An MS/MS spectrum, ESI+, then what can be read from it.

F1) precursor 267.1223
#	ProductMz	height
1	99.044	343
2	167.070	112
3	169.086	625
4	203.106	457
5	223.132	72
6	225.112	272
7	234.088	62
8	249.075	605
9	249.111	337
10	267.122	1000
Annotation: Ion C14H19O5+, likely [M+H]+ of C14H18O5; structure open. Estimated probability 0.99. RT 3.8 min.
Annotated peaks: 99.044: C5H7O2+ loss of C9H12O3; 167.070: C9H11O3+ loss of C5H8O2; 169.086: C9H13O3+ loss of C5H6O2; 203.106: C13H15O2+ loss of CH2O2 + H2O; 223.132: C13H19O3+ loss of CO2; 225.112: C12H17O4+ loss of C2H2O; 249.111: C14H17O4+ loss of H2O; 267.122: C14H19O5+ precursor
Structure candidates for C14H18O5 [M+H]+, most likely first: 11% CC(=O)C(C)C(=O)C(C)c1oc(=O)c(C)c(O)c1C (in silico); 89% none of these

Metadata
Organism listed for the study: Alternaria
MS platform: Q Exactive
Preparation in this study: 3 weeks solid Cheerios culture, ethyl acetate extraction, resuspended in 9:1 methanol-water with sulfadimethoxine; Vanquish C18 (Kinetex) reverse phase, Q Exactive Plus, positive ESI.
Material: fungal culture extract
Method: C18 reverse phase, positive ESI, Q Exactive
Time: 3 weeks
Extract: ethyl acetate
Dataset: Chemical and Genetic Fungal Diversity
Keywords: LCMS, ALTERNARIA
